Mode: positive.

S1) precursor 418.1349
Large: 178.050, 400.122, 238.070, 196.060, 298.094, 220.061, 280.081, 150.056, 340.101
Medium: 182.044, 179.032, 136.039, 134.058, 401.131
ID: Likely formula C17H23NO11 ([M+H]+, ion C17H24NO11+). Eluted at 2.1 min.
Possible structures for C17H23NO11 [M+H]+ (probability): CC(=O)NC1C(O)C=C(C(=O)O)OC1C(OC(C)=O)C(COC(C)=O)OC(C)=O (0.19) | not listed (0.81)
Peaks: 134.058 C8H8NO+ | 136.039 C7H6NO2+ | 150.056 C8H8NO2+ | 178.050 C9H8NO3+ | 179.032 C9H7O4+ | 182.044 C8H8NO4+ | 196.060 C9H10NO4+ | 220.061 C11H10NO4+ | 238.070 C11H12NO5+ | 280.081 C13H14NO6+ | 298.094 C13H16NO7+ | 340.101 C15H18NO8+ loss of C2H6O3 | 400.122 C17H22NO10+ loss of H2O

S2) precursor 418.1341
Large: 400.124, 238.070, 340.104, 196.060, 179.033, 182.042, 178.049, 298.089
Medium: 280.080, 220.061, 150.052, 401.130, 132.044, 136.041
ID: Likely formula C17H23NO11 ([M+H]+, ion C17H24NO11+). Eluted at 2.1 min.
Possible structures for C17H23NO11 [M+H]+ (probability): CC(=O)NC1C(O)C=C(C(=O)O)OC1C(OC(C)=O)C(COC(C)=O)OC(C)=O (0.19) | not listed (0.81)
Peaks: 132.044 C8H6NO+ | 136.041 C7H6NO2+ | 178.049 C9H8NO3+ | 179.033 C9H7O4+ | 196.060 C9H10NO4+ | 220.061 C11H10NO4+ | 238.070 C11H12NO5+ | 280.080 C13H14NO6+ | 340.104 C15H18NO8+ loss of C2H6O3 | 400.124 C17H22NO10+ loss of H2O

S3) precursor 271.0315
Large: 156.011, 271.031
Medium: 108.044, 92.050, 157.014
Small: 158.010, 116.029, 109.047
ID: sulfamethizole, C9H10N4O2S2, [M+H]+, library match (level 2). SMILES Cc1nnc(NS(=O)(=O)c2ccc(N)cc2)s1. (Benzenoids > Benzene and substituted derivatives). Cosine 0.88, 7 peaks. Eluted at 2.2 min.
Peaks: 92.050 C6H6N+ (*c1ccc(N)cc1) | 108.044 C6H6NO+ | 116.029 C3H6N3S+ | 156.011 C6H6NO2S+ (*S(=O)(=O)c1ccc(N)cc1) | 158.010 C6H8NS2+ | 271.031 C9H11N4O2S2+ precursor

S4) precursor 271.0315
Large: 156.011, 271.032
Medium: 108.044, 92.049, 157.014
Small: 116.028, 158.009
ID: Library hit: sulfamethizole; C9H10N4O2S2; [M+H]+; Cc1nnc(NS(=O)(=O)c2ccc(N)cc2)s1. Belongs to Benzenoids / Benzene and substituted derivatives. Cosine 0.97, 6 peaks. Eluted at 2.2 min.
Peaks: 92.049 C6H6N+ (*c1ccc(N)cc1) | 108.044 C6H6NO+ | 116.028 C3H6N3S+ | 156.011 C6H6NO2S+ (*S(=O)(=O)c1ccc(N)cc1) | 158.009 C6H8NS2+ | 271.032 C9H11N4O2S2+ precursor

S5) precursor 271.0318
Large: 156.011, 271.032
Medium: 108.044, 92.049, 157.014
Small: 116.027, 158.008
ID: Level 2: sulfamethizole | C9H10N4O2S2 | [M+H]+ | Cc1nnc(NS(=O)(=O)c2ccc(N)cc2)s1. Belongs to Benzene and substituted derivatives. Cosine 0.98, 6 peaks. Eluted at 2.2 min.
Peaks: 92.049 C6H6N+ (*c1ccc(N)cc1) | 108.044 C6H6NO+ | 116.027 C3H6N3S+ | 156.011 C6H6NO2S+ (*S(=O)(=O)c1ccc(N)cc1) | 158.008 C6H8NS2+ | 271.032 C9H11N4O2S2+ precursor

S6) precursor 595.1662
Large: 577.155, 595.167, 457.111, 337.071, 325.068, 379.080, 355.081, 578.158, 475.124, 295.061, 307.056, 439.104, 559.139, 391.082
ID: Level 2: Vicenin 2 | C27H30O15 | [M+H]+ | O=c1cc(-c2ccc(O)cc2)oc2c(C3OC(CO)C(O)C(O)C3O)c(O)c(C3OC(CO)C(O)C(O)C3O)c(O)c12 Could also be 5,7-dihydroxy-3-(4-hydroxyphenyl)-6,8-bis[3,4,5-trihydroxy-6-(hydroxymethyl)oxan-2-yl]chromen-4-one (O=c1c(-c2ccc(O)cc2)coc2c(C3OC(CO)C(O)C(O)C3O)c(O)c(C3OC(CO)C(O)C(O)C3O)c(O)c12). (Flavonoids). Eluted at 2.3 min.
Peaks: 295.061 C17H11O5+ | 337.071 C19H13O6+ | 355.081 C19H15O7+ | 439.104 C16H23O14+ | 457.111 C23H21O10+ | 475.124 C23H23O11+ | 559.139 C27H27O13+ loss of 2 H2O | 577.155 C27H29O14+ loss of H2O | 595.167 C27H31O15+ precursor

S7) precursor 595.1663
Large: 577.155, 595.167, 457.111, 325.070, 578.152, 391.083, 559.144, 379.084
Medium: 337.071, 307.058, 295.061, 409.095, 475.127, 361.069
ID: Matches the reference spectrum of Vicenin 2. Formula C27H30O15, ion [M+H]+, structure Oc1c(C2OC(CO)C(O)C(O)C2O)c(O)c(C2OC(CO)C(O)C(O)C2O)c2oc(-c3ccc(O)cc3)cc(=O)c12. Belongs to Phenylpropanoids and polyketides / Flavonoids. Eluted at 2.3 min.
Peaks: 295.061 C17H11O5+ | 325.070 C18H13O6+ | 337.071 C19H13O6+ | 379.084 C14H19O12+ | 391.083 C15H19O12+ | 409.095 C15H21O13+ | 457.111 C23H21O10+ | 475.127 C23H23O11+ | 559.144 C27H27O13+ loss of 2 H2O | 577.155 C27H29O14+ loss of H2O | 595.167 C27H31O15+ precursor

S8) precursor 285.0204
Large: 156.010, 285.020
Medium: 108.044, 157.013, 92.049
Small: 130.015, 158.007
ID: Sulfachloropyridazine, Nc1ccc(S(=O)(=O)Nc2ccc(Cl)nn2)cc1; C10H9ClN4O2S, [M+H]+. No standard was run. Likely class: Benzene and substituted derivatives. Eluted at 2.5 min.
Possible structures for C10H9ClN4O2S [M+H]+ (probability): Sulfachloropyridazine, Nc1ccc(S(=O)(=O)Nc2ccc(Cl)nn2)cc1 (0.90) | Sulfaclozine, Nc1ccc(S(=O)(=O)Nc2cncc(Cl)n2)cc1 (0.04) | not listed (0.06)
Peaks: 92.049 C6H6N+ (*c1ccc(N)cc1) | 108.044 C6H6NO+ | 285.020 C10H10ClN4O2S+ precursor

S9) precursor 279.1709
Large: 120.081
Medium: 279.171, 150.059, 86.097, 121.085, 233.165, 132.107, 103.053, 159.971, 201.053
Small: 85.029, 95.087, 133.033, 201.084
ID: Likely formula C15H22N2O3 ([M+H]+, ion C15H23N2O3+). Likely class: Carboxylic acids and derivatives. Eluted at 2.5 min.
Peaks: 85.029 C4H5O2+ | 86.097 C5H12N+ | 95.087 C7H11+ | 103.053 C8H7+ | 120.081 C8H10N+ | 233.165 C14H21N2O+ loss of CH2O2 | 279.171 C15H23N2O3+ precursor

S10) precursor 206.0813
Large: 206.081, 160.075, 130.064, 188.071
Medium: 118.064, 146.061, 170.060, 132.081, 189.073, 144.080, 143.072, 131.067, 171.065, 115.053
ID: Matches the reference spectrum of Indolelactic acid. Formula C11H11NO3, ion [M+H]+, structure c1ccc2c(CC(O)C(=O)O)c[nH]c2c1. Class: Indoles and derivatives. Eluted at 2.6 min.
Peaks: 115.053 C9H7+ loss of C2H5NO3 | 118.064 C8H8N+ (*c1c[nH]c2ccccc12) | 130.064 C9H8N+ indolylmethyl (quinolinium) | 132.081 C9H10N+ (*Cc1c[nH]c2ccccc12) | 144.080 C10H10N+ loss of CH2O3 | 146.061 C9H8NO+ loss of C2H4O2 | 160.075 C10H10NO+ loss of CH2O2 | 170.060 C11H8NO+ loss of 2 H2O | 188.071 C11H10NO2+ loss of H2O | 206.081 C11H12NO3+ precursor

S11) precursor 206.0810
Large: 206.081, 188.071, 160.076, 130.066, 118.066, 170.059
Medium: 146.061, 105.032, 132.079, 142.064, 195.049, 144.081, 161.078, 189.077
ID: [M+H]+ of Indolelactic acid (C11H11NO3); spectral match. O=C(O)C(O)Cc1c[nH]c2ccccc12. Class: Organoheterocyclic compounds / Indoles and derivatives. Eluted at 2.6 min.
Peaks: 118.066 C8H8N+ (*c1c[nH]c2ccccc12) | 130.066 C9H8N+ indolylmethyl (quinolinium) | 142.064 C10H8N+ loss of CH2O2 + H2O | 144.081 C10H10N+ loss of CH2O3 | 146.061 C9H8NO+ loss of C2H4O2 | 160.076 C10H10NO+ loss of CH2O2 | 170.059 C11H8NO+ loss of 2 H2O | 188.071 C11H10NO2+ loss of H2O | 206.081 C11H12NO3+ precursor

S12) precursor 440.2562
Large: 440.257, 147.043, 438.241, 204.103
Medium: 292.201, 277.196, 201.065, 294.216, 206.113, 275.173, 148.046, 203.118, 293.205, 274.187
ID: Likely formula C25H33N3O4 ([M+H]+, ion C25H34N3O4+). Eluted at 2.7 min.
Peaks: 147.043 C9H7O2+ | 201.065 C11H9N2O2+ | 203.118 C12H15N2O+ | 204.103 C12H14NO2+ | 206.113 C7H16N3O4+ | 275.173 C16H23N2O2+ | 277.196 C21H25+ | 292.201 C16H26N3O2+ | 294.216 C16H28N3O2+ | 440.257 C25H34N3O4+ precursor

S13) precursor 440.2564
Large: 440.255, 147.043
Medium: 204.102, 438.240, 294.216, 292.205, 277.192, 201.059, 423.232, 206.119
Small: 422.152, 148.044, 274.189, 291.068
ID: Likely formula C25H33N3O4 ([M+H]+, ion C25H34N3O4+). Eluted at 2.7 min.
Peaks: 147.043 C9H7O2+ | 204.102 C12H14NO2+ | 206.119 C12H16NO2+ | 277.192 C16H25N2O2+ | 294.216 C16H28N3O2+ | 423.232 C25H31N2O4+ loss of NH3 | 440.255 C25H34N3O4+ precursor

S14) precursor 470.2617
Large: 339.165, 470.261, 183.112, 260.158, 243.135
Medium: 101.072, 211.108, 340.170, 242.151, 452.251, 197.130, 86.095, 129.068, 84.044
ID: Likely formula C21H35N5O7 ([M+H]+, ion C21H36N5O7+). Likely class: Polypeptides. Eluted at 2.7 min.
Possible structures for C21H35N5O7 [M+H]+ (probability): CC(C)CC(NC(=O)C(CCC(N)=O)NC(=O)C(NC(=O)C1CCC(=O)N1)C(C)C)C(=O)O (in silico) (0.12) | CCC(C)C(NC(=O)C(CCC(N)=O)NC(=O)C(NC(=O)C1CCC(=O)N1)C(C)C)C(=O)O (in silico) (0.07) | not listed (0.81)
Peaks: 84.044 C4H6NO+ | 86.095 C5H12N+ | 101.072 C4H9N2O+ | 183.112 C9H15N2O2+ | 197.130 C10H17N2O2+ | 211.108 C10H15N2O3+ | 242.151 C11H20N3O3+ | 260.158 C11H22N3O4+ | 339.165 C15H23N4O5+ | 452.251 C21H34N5O6+ loss of H2O | 470.261 C21H36N5O7+ precursor

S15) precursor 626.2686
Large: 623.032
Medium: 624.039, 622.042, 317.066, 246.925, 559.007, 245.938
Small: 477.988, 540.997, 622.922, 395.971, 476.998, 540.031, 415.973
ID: No annotation. Eluted at 2.9 min.

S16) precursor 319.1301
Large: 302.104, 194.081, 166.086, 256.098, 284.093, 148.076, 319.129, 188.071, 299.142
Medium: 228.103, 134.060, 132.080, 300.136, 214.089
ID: Ion formula probably C16H19N2O5+. Eluted at 3.2 min.
Peaks: 132.080 C9H10N+ | 134.060 C8H8NO+ | 148.076 C9H10NO+ | 166.086 C9H12NO2+ | 188.071 C11H10NO2+ | 194.081 C10H12NO3+ | 214.089 C13H12NO2+ | 228.103 C14H14NO2+ loss of C2H5NO3 | 256.098 C15H14NO3+ loss of CH5NO2 | 284.093 C16H14NO4+ loss of H2O + NH3 | 302.104 C16H16NO5+ loss of NH3 | 319.129 C16H19N2O5+ precursor

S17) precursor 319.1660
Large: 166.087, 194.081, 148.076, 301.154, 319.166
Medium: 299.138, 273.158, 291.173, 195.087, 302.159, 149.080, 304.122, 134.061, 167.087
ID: Likely formula C17H22N2O4 ([M+H]+, ion C17H23N2O4+). Eluted at 3.2 min.
Peaks: 134.061 C8H8NO+ | 148.076 C9H10NO+ | 166.087 C9H12NO2+ | 167.087 C13H11+ | 194.081 C10H12NO3+ | 273.158 C16H21N2O2+ loss of CH2O2 | 291.173 C16H23N2O3+ loss of CO | 301.154 C17H21N2O3+ loss of H2O | 319.166 C17H23N2O4+ precursor

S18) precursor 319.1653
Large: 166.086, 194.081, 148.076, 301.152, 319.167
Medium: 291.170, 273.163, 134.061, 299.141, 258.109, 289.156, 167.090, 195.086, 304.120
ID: Likely formula C17H22N2O4 ([M+H]+, ion C17H23N2O4+). Eluted at 3.2 min.
Peaks: 134.061 C8H8NO+ | 148.076 C9H10NO+ | 166.086 C9H12NO2+ | 194.081 C10H12NO3+ | 273.163 C16H21N2O2+ loss of CH2O2 | 289.156 C16H21N2O3+ loss of CH2O | 291.170 C16H23N2O3+ loss of CO | 301.152 C17H21N2O3+ loss of H2O | 319.167 C17H23N2O4+ precursor

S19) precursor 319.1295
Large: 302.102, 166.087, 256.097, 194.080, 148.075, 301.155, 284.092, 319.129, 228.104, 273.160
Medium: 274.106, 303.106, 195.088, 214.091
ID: Ion formula probably C16H19N2O5+. Eluted at 3.3 min.
Peaks: 148.075 C9H10NO+ | 166.087 C9H12NO2+ | 194.080 C10H12NO3+ | 228.104 C14H14NO2+ loss of C2H5NO3 | 256.097 C15H14NO3+ loss of CH5NO2 | 274.106 C15H16NO4+ loss of CH3NO | 284.092 C16H14NO4+ loss of H2O + NH3 | 302.102 C16H16NO5+ loss of NH3 | 319.129 C16H19N2O5+ precursor

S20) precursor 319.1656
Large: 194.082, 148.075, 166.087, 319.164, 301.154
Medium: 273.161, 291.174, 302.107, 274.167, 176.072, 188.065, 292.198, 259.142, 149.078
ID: Likely formula C17H22N2O4 ([M+H]+, ion C17H23N2O4+). Eluted at 3.3 min.
Peaks: 148.075 C9H10NO+ | 166.087 C9H12NO2+ | 176.072 C10H10NO2+ | 194.082 C10H12NO3+ | 259.142 C15H19N2O2+ loss of C2H4O2 | 273.161 C16H21N2O2+ loss of CH2O2 | 301.154 C17H21N2O3+ loss of H2O | 319.164 C17H23N2O4+ precursor

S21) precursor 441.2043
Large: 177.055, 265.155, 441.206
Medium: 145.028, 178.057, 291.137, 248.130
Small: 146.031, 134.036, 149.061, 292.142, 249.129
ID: [M+H]+ of C24H28N2O6. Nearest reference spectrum Diferuloyl putrescine, COc1cc(C=CC(=O)NCCCCNC(=O)C=Cc2ccc(O)c(OC)c2)ccc1O; the fit is partial, so an isomer is as likely. Class: Benzenoids / Phenols. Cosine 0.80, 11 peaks. Eluted at 3.5 min.
Peaks: 145.028 C9H5O2+ | 149.061 C9H9O2+ | 177.055 C10H9O3+ | 248.130 C14H18NO3+ | 249.129 C18H17O+ | 265.155 C14H21N2O3+ | 441.206 C24H29N2O6+ precursor

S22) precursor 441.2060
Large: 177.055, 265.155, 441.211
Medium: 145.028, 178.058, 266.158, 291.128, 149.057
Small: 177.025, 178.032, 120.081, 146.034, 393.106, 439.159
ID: [M+H]+ of C24H28N2O6. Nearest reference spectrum Diferuloyl putrescine, COc1cc(C=CC(=O)NCCCCNC(=O)C=Cc2ccc(O)c(OC)c2)ccc1O; the fit is partial, so an isomer is as likely. Belongs to Phenols. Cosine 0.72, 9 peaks. Eluted at 3.5 min.
Peaks: 145.028 C9H5O2+ | 149.057 C4H9N2O4+ | 177.055 C10H9O3+ | 265.155 C14H21N2O3+

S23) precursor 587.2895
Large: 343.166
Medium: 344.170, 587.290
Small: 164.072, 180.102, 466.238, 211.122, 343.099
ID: Likely formula C33H38N4O6 ([M+H]+, ion C33H39N4O6+). Likely class: Tetrapyrroles and derivatives. Eluted at 3.6 min.
Possible structures for C33H38N4O6 [M+H]+ (probability): C=CC1=C(C)C(Cc2[nH]c(C=C3N=C(CC4NC(=O)C(C)=C4C=C)C(C)=C3CCC(=O)O)c(CCC(=O)O)c2C)NC1=O (in silico) (0.13) | not listed (0.87)

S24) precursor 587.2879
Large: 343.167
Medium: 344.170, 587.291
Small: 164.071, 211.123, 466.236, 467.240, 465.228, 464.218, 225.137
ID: Likely formula C33H38N4O6 ([M+H]+, ion C33H39N4O6+). Likely class: Tetrapyrroles and derivatives. Eluted at 3.6 min.
Possible structures for C33H38N4O6 [M+H]+ (probability): C=CC1=C(C)C(Cc2[nH]c(C=C3N=C(CC4NC(=O)C(C)=C4C=C)C(C)=C3CCC(=O)O)c(CCC(=O)O)c2C)NC1=O (in silico) (0.13) | not listed (0.87)
Peaks: 164.071 C9H10NO2+ | 211.123 C14H15N2+ | 587.291 C33H39N4O6+ precursor

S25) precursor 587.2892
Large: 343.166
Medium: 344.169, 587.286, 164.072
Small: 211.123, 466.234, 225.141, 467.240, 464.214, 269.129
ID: Likely formula C33H38N4O6 ([M+H]+, ion C33H39N4O6+). Likely class: Tetrapyrroles and derivatives. Eluted at 3.6 min.
Possible structures for C33H38N4O6 [M+H]+ (probability): C=CC1=C(C)C(Cc2[nH]c(C=C3N=C(CC4NC(=O)C(C)=C4C=C)C(C)=C3CCC(=O)O)c(CCC(=O)O)c2C)NC1=O (in silico) (0.13) | not listed (0.87)
Peaks: 164.072 C9H10NO2+ | 211.123 C14H15N2+ | 587.286 C33H39N4O6+ precursor

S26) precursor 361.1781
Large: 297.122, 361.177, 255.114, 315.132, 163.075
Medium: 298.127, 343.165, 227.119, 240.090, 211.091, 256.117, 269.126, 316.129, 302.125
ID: Likely formula C19H24N2O5 ([M+H]+, ion C19H25N2O5+). Eluted at 3.7 min.
Peaks: 163.075 C10H11O2+ | 227.119 C14H15N2O+ | 255.114 C15H15N2O2+ | 297.122 C17H17N2O3+ loss of C2H8O2 | 315.132 C17H19N2O4+ loss of C2H6O | 343.165 C19H23N2O4+ loss of H2O | 361.177 C19H25N2O5+ precursor

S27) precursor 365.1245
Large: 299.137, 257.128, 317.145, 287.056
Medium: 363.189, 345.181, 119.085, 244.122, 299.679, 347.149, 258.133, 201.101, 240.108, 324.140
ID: No confident match or formula. Eluted at 3.7 min.

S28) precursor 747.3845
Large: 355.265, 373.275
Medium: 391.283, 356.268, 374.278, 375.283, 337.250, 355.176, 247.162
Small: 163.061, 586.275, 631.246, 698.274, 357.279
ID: Likely formula C36H58O16 ([M+H]+, ion C36H59O16+). Likely class: Steroids and steroid derivatives. Eluted at 3.8 min.
Possible structures for C36H58O16 [M+H]+ (probability): CC(CCC(=O)O)C1CCC2C3C(O)CC4CC(OC5OC(C(=O)O)C(OC6OC(CO)C(O)C(O)C6O)C(O)C5O)CCC4(C)C3CC(O)C12C (in silico) (0.09) | CC(CCC(=O)O)C1CCC2C3C(O)CC4CC(OC5OC(C(=O)O)C(O)C(OC6OC(CO)C(O)C(O)C6O)C5O)CCC4(C)C3CC(O)C12C (in silico) (0.07) | not listed (0.84)
Peaks: 163.061 C6H11O5+ | 337.250 C24H33O+ | 355.176 C18H27O7+ | 355.265 C24H35O2+ | 357.279 C24H37O2+ | 373.275 C24H37O3+ | 391.283 C24H39O4+

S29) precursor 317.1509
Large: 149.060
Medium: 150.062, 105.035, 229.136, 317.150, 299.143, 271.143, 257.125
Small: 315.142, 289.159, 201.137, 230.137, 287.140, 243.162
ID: Likely formula C17H20N2O4 ([M+H]+, ion C17H21N2O4+). Eluted at 3.9 min.
Peaks: 105.035 C7H5O+ | 149.060 C9H9O2+ | 229.136 C14H17N2O+ loss of C3H4O3 | 271.143 C16H19N2O2+ loss of CH2O2 | 317.150 C17H21N2O4+ precursor

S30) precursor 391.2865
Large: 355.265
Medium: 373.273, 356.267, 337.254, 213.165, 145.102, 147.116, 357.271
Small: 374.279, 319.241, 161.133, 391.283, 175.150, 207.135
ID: Composition C24H39O4+; not identified further. Likely class: Steroids and steroid derivatives. Eluted at 3.9 min.
Peaks: 145.102 C11H13+ | 147.116 C11H15+ | 161.133 C12H17+ | 213.165 C16H21+ | 319.241 C24H31+ loss of H8O4 | 337.254 C24H33O+ loss of 3 H2O | 355.265 C24H35O2+ loss of 2 H2O | 373.273 C24H37O3+ loss of H2O | 391.283 C24H39O4+ precursor

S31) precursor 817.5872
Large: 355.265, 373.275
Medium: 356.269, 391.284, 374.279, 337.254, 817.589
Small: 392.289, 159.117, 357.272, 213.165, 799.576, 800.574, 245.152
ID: Composition C48H81O10+; not identified further. Likely class: Steroids and steroid derivatives. Eluted at 3.9 min.
Possible structures for C24H40O5 [2M+H]+ (probability): cholic acid, CC(CCC(=O)O)C1CCC2C3C(O)CC4CC(O)CCC4(C)C3CC(O)C12C (0.30) | not listed (0.70)
Peaks: 337.254 C24H33O+ | 355.265 C24H35O2+ | 373.275 C24H37O3+ | 391.284 C24H39O4+ | 817.589 C48H81O10+ precursor

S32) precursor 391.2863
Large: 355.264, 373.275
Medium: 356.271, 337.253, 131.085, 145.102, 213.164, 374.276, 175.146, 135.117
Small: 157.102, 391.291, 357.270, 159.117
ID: Composition C24H39O4+; not identified further. Likely class: Steroids and steroid derivatives. Eluted at 3.9 min.
Peaks: 131.085 C10H11+ | 135.117 C10H15+ | 145.102 C11H13+ | 157.102 C12H13+ | 159.117 C12H15+ | 175.146 C13H19+ | 213.164 C16H21+ | 337.253 C24H33O+ loss of 3 H2O | 355.264 C24H35O2+ loss of 2 H2O | 373.275 C24H37O3+ loss of H2O

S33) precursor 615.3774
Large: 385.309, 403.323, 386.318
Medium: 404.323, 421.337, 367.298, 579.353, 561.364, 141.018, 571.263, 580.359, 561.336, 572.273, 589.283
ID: Composition C32H55O11+; not identified further. Likely class: Steroids and steroid derivatives. Eluted at 4.1 min.
Peaks: 141.018 C6H5O4+ | 385.309 C26H41O2+ | 403.323 C26H43O3+ | 561.336 C32H49O8+ loss of 3 H2O | 561.364 C29H53O10+ loss of C3H2O | 579.353 C32H51O9+ loss of 2 H2O

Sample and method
Sample origin: Homo sapiens
Acquired on: impact
This injection: clinical group: healthy; method: C18 reverse phase, ESI positive, Maxis Impact HD; material: feces; extract: ethanol-water (9:1); time: day 0
Title: Malawi Legume Study
Accession: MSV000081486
